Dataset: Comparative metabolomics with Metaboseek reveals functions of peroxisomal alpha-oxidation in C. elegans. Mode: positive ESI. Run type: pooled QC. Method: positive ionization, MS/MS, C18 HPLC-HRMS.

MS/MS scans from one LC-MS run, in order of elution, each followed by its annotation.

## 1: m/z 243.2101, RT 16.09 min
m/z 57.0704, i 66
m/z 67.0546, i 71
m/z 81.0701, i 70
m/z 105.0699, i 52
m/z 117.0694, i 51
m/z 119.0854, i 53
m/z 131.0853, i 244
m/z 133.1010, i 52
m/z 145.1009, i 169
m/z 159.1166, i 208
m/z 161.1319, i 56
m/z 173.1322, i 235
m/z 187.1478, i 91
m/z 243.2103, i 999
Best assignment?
Composition C18H27+; not identified further. (p = 1.00).
Candidates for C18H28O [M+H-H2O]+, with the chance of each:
CCC=CCC=CCC=CC=CC(O)CC=CCC (in silico): 0.04
CCC=CCC=CC=CC(O)CC=CCC=CCC (in silico): 0.03
CCC=CCC=CCC=CCC=CC=CC(O)CC (in silico): 0.03
none of these: 0.90
Fragment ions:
57.0704: C4H9+
67.0546: C5H7+
81.0701: C6H9+
105.0699: C8H9+
117.0694: C9H9+
119.0854: C9H11+
131.0853: C10H11+
133.1010: C10H13+
145.1009: C11H13+ (C7H14 lost)
159.1166: C12H15+ (C6H12 lost)
161.1319: C12H17+ (C6H10 lost)
173.1322: C13H17+ (C5H10 lost)
187.1478: C14H19+ (C4H8 lost)
243.2103: precursor

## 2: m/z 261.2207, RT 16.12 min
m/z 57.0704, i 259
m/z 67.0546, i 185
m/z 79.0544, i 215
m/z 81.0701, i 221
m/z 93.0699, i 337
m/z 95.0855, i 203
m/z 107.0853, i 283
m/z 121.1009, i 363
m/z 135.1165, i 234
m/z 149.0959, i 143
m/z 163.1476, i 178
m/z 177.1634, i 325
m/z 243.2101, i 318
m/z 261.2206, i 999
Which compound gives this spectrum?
Composition C18H29O+; not identified further. Likely class: Fatty Acyls. (p = 1.00).
Fragment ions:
57.0704: C4H9+
67.0546: C5H7+
79.0544: C6H7+
81.0701: C6H9+
93.0699: C7H9+
95.0855: C7H11+
107.0853: C8H11+
121.1009: C9H13+
135.1165: C10H15+
149.0959: C10H13O+
163.1476: C12H19+ (C6H10O lost)
177.1634: C13H21+ (C5H8O lost)
243.2101: C18H27+ (H2O lost)
261.2206: precursor

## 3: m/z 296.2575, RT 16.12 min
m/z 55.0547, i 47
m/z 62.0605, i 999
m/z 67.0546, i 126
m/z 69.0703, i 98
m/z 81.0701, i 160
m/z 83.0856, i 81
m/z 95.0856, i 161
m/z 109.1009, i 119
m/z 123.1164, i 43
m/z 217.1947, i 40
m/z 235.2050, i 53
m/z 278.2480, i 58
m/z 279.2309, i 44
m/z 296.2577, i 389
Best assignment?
Fragments are those of a N-acylethanolamine. Mass fits NAE 16:2, C18H33NO2, as [M+H]+.
Fragment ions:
55.0547: C4H7+
62.0605: C2H8NO+
67.0546: C5H7+
69.0703: C5H9+
81.0701: C6H9+
83.0856: C6H11+
95.0856: C7H11+
109.1009: C8H13+
123.1164: C9H15+
235.2050: C16H27O+ (C2H7NO lost)
278.2480: C18H32NO+ (H2O lost)
279.2309: C18H31O2+ (NH3 lost)
296.2577: precursor

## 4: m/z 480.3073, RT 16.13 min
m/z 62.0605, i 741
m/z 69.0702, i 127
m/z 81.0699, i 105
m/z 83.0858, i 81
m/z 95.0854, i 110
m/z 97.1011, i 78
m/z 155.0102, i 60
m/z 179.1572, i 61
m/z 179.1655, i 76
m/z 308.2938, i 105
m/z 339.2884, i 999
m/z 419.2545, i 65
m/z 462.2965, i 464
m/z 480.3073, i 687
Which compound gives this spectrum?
Lipid: LPE 18:1 (C23H46NO7P, [M+H]+). The chain is known only by its carbons and double bonds.
Fragment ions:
62.0605: C2H8NO+
69.0702: C5H9+
81.0699: C6H9+
83.0858: C6H11+
95.0854: C7H11+
97.1011: C7H13+
155.0102: C3H8O5P+
308.2938: C20H38NO+
339.2884: C21H39O3+
419.2545: C21H40O6P+ (C2H7NO lost)
462.2965: C23H45NO6P+ (H2O lost)
480.3073: precursor

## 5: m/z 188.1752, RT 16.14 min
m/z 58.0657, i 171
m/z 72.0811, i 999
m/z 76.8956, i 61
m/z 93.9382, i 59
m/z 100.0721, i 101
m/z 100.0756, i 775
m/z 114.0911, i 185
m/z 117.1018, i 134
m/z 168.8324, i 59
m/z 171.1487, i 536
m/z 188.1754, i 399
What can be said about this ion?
C9H21N3O, [M+H]+: N1-Acetylspermidine or an isomer (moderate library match). CC(=O)NCCCNCCCCN. (Organic acids and derivatives > Carboximidic acids and derivatives).
Fragment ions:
58.0657: C3H8N+
72.0811: C4H10N+
100.0756: C5H10NO+ (C4H12N2 lost)
114.0911: C6H12NO+ (C3H10N2 lost)
117.1018: C5H13N2O+ (C4H9N lost)
171.1487: C9H19N2O+ (NH3 lost)
188.1754: precursor

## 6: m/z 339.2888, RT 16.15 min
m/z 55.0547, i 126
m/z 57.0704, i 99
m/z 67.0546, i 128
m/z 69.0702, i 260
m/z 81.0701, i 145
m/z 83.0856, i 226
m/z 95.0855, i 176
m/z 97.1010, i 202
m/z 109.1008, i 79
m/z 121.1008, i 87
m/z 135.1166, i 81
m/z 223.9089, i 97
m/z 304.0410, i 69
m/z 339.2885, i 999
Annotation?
Composition C21H39O3+; not identified further. Likely class: Glycerolipids. May be an in-source fragment. (p = 1.00).
Fragment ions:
55.0547: C4H7+
57.0704: C4H9+
67.0546: C5H7+
69.0702: C5H9+
81.0701: C6H9+
83.0856: C6H11+
95.0855: C7H11+
97.1010: C7H13+
109.1008: C8H13+
121.1008: C9H13+
135.1166: C10H15+
339.2885: precursor

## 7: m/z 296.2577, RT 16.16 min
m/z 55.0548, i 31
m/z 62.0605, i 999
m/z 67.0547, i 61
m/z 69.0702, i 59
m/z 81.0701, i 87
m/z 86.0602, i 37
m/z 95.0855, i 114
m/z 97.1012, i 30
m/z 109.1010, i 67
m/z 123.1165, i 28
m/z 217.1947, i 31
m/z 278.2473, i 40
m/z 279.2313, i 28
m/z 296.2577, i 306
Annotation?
[M+H]+ of NAE 16:2, C18H33NO2 (rule-based lipid annotation).
Fragment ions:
62.0605: C2H8NO+
67.0547: C5H7+
69.0702: C5H9+
81.0701: C6H9+
95.0855: C7H11+
109.1010: C8H13+
278.2473: C18H32NO+ (H2O lost)
296.2577: precursor

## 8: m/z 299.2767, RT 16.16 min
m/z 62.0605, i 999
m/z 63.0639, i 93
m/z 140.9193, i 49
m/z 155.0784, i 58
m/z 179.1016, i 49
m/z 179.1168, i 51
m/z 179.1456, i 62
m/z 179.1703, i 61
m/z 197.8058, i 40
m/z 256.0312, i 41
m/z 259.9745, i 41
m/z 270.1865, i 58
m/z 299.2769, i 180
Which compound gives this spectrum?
No annotation.

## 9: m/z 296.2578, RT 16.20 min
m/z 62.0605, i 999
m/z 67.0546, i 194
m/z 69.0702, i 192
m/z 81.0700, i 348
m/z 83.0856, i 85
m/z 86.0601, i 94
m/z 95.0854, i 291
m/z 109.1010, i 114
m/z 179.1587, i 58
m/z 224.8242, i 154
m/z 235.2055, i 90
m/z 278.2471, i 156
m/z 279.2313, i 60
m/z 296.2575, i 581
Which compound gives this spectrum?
Level 3: NAE 16:2 | C18H33NO2 | [M+H]+.
Fragment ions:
62.0605: C2H8NO+
67.0546: C5H7+
69.0702: C5H9+
81.0700: C6H9+
83.0856: C6H11+
86.0601: C4H8NO+
95.0854: C7H11+
109.1010: C8H13+
235.2055: C16H27O+ (C2H7NO lost)
278.2471: C18H32NO+ (H2O lost)
279.2313: C18H31O2+ (NH3 lost)
296.2575: precursor

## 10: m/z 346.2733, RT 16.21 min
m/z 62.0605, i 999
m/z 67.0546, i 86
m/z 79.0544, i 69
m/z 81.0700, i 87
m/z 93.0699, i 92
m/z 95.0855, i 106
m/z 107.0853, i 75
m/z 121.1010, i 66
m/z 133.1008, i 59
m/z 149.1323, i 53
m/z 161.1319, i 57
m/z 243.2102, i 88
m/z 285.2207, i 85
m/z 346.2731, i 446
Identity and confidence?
Lipid: NAE 20:5 (C22H35NO2, [M+H]+). Double-bond position and branching are not determined.
Fragment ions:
62.0605: C2H8NO+
67.0546: C5H7+
79.0544: C6H7+
81.0700: C6H9+
93.0699: C7H9+
95.0855: C7H11+
107.0853: C8H11+
121.1010: C9H13+
133.1008: C10H13+
149.1323: C11H17+
161.1319: C12H17+
243.2102: C18H27+
285.2207: C20H29O+ (C2H7NO lost)
346.2731: precursor

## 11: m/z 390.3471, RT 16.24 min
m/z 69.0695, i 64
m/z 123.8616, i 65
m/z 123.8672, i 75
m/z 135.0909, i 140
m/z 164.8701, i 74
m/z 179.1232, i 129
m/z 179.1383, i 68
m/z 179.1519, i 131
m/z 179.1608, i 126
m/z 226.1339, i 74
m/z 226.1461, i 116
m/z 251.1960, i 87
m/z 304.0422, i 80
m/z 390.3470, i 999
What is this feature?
Unassigned.

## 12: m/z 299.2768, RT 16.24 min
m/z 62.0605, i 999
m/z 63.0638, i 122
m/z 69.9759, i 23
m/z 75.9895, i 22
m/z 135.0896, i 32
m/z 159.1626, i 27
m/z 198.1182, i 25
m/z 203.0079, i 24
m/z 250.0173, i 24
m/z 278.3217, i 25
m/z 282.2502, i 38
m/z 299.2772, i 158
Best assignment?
Not annotated.

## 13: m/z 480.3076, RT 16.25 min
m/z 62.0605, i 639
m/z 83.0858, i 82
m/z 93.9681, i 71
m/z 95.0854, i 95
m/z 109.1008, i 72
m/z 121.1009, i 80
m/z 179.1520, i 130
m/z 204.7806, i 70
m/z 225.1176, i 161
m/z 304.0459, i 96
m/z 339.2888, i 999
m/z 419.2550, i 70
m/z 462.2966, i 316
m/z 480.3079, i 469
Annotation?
[M+H]+ of LPE 18:1, C23H46NO7P (rule-based lipid annotation).
Fragment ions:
62.0605: C2H8NO+
83.0858: C6H11+
95.0854: C7H11+
109.1008: C8H13+
121.1009: C9H13+
339.2888: C21H39O3+
419.2550: C21H40O6P+ (C2H7NO lost)
462.2966: C23H45NO6P+ (H2O lost)
480.3079: precursor

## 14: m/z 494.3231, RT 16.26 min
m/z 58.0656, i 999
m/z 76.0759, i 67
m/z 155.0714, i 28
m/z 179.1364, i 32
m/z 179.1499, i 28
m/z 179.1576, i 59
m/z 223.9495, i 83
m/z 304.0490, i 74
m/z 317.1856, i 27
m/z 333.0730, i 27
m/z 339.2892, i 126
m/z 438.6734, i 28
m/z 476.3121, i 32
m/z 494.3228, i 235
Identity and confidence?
Unknown.

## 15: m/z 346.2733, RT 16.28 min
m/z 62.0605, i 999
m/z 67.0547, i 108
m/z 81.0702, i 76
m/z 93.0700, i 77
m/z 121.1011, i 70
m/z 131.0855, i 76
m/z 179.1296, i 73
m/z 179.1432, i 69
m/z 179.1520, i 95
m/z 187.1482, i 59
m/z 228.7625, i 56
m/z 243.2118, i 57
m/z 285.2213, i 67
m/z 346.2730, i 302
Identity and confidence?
Fragments are those of a N-acylethanolamine. Mass fits NAE 20:5, C22H35NO2, as [M+H]+.
Fragment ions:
62.0605: C2H8NO+
67.0547: C5H7+
81.0702: C6H9+
93.0700: C7H9+
121.1011: C9H13+
131.0855: C10H11+
179.1432: C12H19O+
187.1482: C14H19+
285.2213: C20H29O+ (C2H7NO lost)
346.2730: precursor

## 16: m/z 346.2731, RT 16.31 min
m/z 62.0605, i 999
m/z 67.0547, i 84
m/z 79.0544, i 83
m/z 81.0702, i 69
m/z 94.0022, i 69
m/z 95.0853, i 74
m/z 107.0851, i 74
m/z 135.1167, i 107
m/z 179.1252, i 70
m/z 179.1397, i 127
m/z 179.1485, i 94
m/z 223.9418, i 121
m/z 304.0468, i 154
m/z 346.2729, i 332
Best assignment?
Fragments are those of a N-acylethanolamine. Mass fits NAE 20:5, C22H35NO2, as [M+H]+.
Fragment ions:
62.0605: C2H8NO+
67.0547: C5H7+
79.0544: C6H7+
81.0702: C6H9+
95.0853: C7H11+
107.0851: C8H11+
135.1167: C10H15+
346.2729: precursor

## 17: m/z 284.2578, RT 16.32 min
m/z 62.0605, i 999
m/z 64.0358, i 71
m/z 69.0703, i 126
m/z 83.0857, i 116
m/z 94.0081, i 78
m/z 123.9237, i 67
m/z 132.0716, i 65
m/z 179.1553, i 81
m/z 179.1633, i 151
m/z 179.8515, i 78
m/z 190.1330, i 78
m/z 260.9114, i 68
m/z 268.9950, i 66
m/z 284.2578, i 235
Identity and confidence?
NAE 15:1, C17H33NO2, [M+H]+; N-acylethanolamine by its class-specific fragments.
Fragment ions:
62.0605: C2H8NO+
69.0703: C5H9+
83.0857: C6H11+
284.2578: precursor

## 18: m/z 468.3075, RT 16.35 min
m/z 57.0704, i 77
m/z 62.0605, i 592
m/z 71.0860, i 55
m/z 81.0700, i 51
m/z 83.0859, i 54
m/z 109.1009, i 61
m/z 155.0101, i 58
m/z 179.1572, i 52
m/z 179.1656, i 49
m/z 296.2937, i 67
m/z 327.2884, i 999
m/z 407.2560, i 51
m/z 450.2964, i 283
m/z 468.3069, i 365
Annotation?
LPE 17:0, C22H46NO7P, [M+H]+; lysophosphatidylethanolamine by its class-specific fragments.
Fragment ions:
57.0704: C4H9+
62.0605: C2H8NO+
71.0860: C5H11+
81.0700: C6H9+
83.0859: C6H11+
109.1009: C8H13+
155.0101: C3H8O5P+
296.2937: C19H38NO+
327.2884: C20H39O3+
407.2560: C20H40O6P+ (C2H7NO lost)
450.2964: C22H45NO6P+ (H2O lost)
468.3069: precursor

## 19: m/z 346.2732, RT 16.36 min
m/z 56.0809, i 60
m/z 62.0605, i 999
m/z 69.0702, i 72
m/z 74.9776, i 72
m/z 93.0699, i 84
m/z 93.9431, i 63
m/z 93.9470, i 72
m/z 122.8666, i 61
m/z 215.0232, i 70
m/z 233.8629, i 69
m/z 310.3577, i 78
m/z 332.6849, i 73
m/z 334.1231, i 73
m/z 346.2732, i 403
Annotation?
[M+H]+ of NAE 20:5, C22H35NO2 (rule-based lipid annotation).
Fragment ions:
62.0605: C2H8NO+
69.0702: C5H9+
93.0699: C7H9+
346.2732: precursor

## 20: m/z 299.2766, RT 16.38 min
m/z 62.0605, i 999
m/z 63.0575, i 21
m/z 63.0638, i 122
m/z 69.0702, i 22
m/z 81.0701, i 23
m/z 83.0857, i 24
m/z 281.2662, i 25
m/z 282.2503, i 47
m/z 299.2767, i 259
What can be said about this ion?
Not annotated.

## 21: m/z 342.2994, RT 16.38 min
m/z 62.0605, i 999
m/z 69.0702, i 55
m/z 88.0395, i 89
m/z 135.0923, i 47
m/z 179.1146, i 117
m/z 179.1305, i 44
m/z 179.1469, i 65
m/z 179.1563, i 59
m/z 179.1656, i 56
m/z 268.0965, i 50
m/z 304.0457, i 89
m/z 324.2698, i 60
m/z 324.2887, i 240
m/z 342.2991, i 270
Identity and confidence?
Ion C20H40NO3+, likely [M+H]+ of C20H39NO3; structure open. (p = 0.91).
Fragment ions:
62.0605: C2H8NO+
69.0702: C5H9+
88.0395: C3H6NO2+
324.2887: C20H38NO2+ (H2O lost)
342.2991: precursor

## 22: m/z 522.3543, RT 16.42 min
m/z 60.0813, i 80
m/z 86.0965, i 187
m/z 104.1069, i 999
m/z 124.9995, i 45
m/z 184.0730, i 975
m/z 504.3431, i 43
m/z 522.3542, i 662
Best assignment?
Lipid: LPC 18:1 (C26H52NO7P, [M+H]+).
Fragment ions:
60.0813: C3H10N+
86.0965: C5H12N+
104.1069: C5H14NO+
124.9995: C2H6O4P+
184.0730: C5H15NO4P+
504.3431: C26H51NO6P+ (H2O lost)
522.3542: precursor

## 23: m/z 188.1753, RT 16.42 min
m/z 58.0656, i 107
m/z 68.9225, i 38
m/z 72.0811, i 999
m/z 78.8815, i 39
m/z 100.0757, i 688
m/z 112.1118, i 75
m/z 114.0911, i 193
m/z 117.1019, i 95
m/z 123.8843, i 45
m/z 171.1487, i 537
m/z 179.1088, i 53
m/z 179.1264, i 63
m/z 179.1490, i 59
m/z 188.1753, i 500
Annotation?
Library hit: N1-Acetylspermidine; C9H21N3O; [M+H]+; C(CCNCCCCN)NC(C)=O. Compound class: Carboximidic acids and derivatives.
Fragment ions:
58.0656: C3H8N+
72.0811: C4H10N+ from *CCCCN
100.0757: C5H10NO+ from *CCCNC(C)=O
112.1118: C7H14N+ (C2H8N2O lost)
114.0911: C6H12NO+ (C3H10N2 lost)
117.1019: C5H13N2O+ from *NCCCNC(C)=O
171.1487: C9H19N2O+ (NH3 lost)
188.1753: precursor

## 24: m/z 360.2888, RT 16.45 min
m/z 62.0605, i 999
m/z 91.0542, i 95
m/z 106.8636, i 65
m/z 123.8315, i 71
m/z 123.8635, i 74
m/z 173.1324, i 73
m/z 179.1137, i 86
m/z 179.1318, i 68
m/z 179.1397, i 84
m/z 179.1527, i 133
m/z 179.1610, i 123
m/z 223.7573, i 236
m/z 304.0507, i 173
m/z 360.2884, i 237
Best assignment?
[M+H]+ of NAE 21:5, C23H37NO2 (rule-based lipid annotation).
Fragment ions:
62.0605: C2H8NO+
91.0542: C7H7+
173.1324: C13H17+
360.2884: precursor

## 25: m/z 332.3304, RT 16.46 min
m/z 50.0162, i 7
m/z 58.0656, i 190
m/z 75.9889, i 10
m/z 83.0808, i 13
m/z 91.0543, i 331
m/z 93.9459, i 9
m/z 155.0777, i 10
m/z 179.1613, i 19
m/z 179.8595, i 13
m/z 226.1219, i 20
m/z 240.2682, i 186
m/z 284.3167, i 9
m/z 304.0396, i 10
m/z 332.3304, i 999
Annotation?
[M]+ of C23H42N: Benzyl-dimethyl-tetradecylammonium, CCCCCCCCCCCCCC[N+](C)(C)Cc1ccccc1, or an isomer much like it. Likely class: Benzene and substituted derivatives. (p = 0.95).
Candidates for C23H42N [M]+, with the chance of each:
Benzyl-dimethyl-tetradecylammonium, CCCCCCCCCCCCCC[N+](C)(C)Cc1ccccc1: 0.95
none of these: 0.05
Fragment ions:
58.0656: C3H8N+
91.0543: C7H7+
240.2682: C16H34N+ (C7H8 lost)
332.3304: precursor

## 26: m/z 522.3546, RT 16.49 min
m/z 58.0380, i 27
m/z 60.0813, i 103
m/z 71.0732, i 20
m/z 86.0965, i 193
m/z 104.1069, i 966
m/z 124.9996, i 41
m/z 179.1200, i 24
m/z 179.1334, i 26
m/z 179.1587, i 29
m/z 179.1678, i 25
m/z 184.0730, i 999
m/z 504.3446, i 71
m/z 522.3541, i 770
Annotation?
LPC 18:1, C26H52NO7P, [M+H]+; lysophosphatidylcholine by its class-specific fragments.
Fragment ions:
60.0813: C3H10N+
86.0965: C5H12N+
104.1069: C5H14NO+
124.9996: C2H6O4P+
184.0730: C5H15NO4P+
504.3446: C26H51NO6P+ (H2O lost)
522.3541: precursor

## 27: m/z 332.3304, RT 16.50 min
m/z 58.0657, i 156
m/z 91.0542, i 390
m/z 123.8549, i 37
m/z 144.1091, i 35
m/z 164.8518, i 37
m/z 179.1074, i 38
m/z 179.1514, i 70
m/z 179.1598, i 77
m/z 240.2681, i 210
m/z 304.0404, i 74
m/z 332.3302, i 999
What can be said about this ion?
Unassigned.

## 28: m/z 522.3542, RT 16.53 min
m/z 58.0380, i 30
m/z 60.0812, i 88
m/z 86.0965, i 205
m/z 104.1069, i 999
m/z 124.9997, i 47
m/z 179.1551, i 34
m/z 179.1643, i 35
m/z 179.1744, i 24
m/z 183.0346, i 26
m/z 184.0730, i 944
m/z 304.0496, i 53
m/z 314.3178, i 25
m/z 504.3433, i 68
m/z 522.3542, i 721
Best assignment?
Fragments are those of a lysophosphatidylcholine. Mass fits LPC 18:1, C26H52NO7P, as [M+H]+. Double-bond position and branching are not determined.
Fragment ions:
60.0812: C3H10N+
86.0965: C5H12N+
104.1069: C5H14NO+
124.9997: C2H6O4P+
184.0730: C5H15NO4P+
504.3433: C26H51NO6P+ (H2O lost)
522.3542: precursor

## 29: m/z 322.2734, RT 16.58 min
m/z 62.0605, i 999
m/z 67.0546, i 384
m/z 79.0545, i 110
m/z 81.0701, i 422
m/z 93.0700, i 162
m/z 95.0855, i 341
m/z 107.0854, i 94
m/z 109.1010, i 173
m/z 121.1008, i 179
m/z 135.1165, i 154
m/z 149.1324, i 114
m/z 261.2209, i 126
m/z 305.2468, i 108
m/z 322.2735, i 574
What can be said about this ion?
Level 3: NAE 18:3 | C20H35NO2 | [M+H]+. The chain is known only by its carbons and double bonds.
Fragment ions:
62.0605: C2H8NO+
67.0546: C5H7+
79.0545: C6H7+
81.0701: C6H9+
93.0700: C7H9+
95.0855: C7H11+
107.0854: C8H11+
109.1010: C8H13+
121.1008: C9H13+
135.1165: C10H15+
149.1324: C11H17+
261.2209: C18H29O+ (C2H7NO lost)
305.2468: C20H33O2+ (NH3 lost)
322.2735: precursor

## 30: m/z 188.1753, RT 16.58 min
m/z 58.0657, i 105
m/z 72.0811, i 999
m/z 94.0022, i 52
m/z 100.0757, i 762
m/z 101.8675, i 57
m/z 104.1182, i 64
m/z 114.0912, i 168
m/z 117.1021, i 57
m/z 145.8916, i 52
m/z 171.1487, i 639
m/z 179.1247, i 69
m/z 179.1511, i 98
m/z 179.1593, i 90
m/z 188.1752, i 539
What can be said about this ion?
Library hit: N1-Acetylspermidine; C9H21N3O; [M+H]+; C(C)(=O)NCCCNCCCCN. Belongs to Carboximidic acids and derivatives.
Fragment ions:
58.0657: C3H8N+
72.0811: C4H10N+ from *CCCCN
100.0757: C5H10NO+ from *CCCNC(C)=O
114.0912: C6H12NO+ (C3H10N2 lost)
117.1021: C5H13N2O+ from *NCCCNC(C)=O
171.1487: C9H19N2O+ (NH3 lost)
188.1752: precursor

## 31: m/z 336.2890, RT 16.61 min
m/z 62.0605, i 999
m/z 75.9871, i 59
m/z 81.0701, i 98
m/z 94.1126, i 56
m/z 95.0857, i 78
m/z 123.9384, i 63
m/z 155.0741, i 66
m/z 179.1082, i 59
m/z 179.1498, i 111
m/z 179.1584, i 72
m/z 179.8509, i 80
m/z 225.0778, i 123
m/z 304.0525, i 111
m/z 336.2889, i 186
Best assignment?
Fragments are those of a N-acylethanolamine. Mass fits NAE 19:3, C21H37NO2, as [M+H]+.
Fragment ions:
62.0605: C2H8NO+
81.0701: C6H9+
95.0857: C7H11+
336.2889: precursor

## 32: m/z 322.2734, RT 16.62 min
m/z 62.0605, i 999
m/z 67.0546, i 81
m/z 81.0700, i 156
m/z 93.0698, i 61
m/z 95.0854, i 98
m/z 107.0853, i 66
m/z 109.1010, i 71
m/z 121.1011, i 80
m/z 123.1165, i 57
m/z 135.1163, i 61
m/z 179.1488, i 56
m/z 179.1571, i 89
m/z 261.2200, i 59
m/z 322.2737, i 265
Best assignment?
Lipid: NAE 18:3 (C20H35NO2, [M+H]+).
Fragment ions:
62.0605: C2H8NO+
67.0546: C5H7+
81.0700: C6H9+
93.0698: C7H9+
95.0854: C7H11+
107.0853: C8H11+
109.1010: C8H13+
121.1011: C9H13+
123.1165: C9H15+
135.1163: C10H15+
261.2200: C18H29O+ (C2H7NO lost)
322.2737: precursor

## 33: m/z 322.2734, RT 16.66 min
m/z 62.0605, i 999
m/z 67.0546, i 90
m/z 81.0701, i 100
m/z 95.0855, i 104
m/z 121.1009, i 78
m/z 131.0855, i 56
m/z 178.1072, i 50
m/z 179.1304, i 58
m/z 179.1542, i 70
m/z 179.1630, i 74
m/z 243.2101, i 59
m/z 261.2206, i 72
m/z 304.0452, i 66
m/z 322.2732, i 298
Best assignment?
NAE 18:3, C20H35NO2, [M+H]+; N-acylethanolamine by its class-specific fragments.
Fragment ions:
62.0605: C2H8NO+
67.0546: C5H7+
81.0701: C6H9+
95.0855: C7H11+
121.1009: C9H13+
131.0855: C10H11+
243.2101: C18H27+ (C2H9NO2 lost)
261.2206: C18H29O+ (C2H7NO lost)
322.2732: precursor
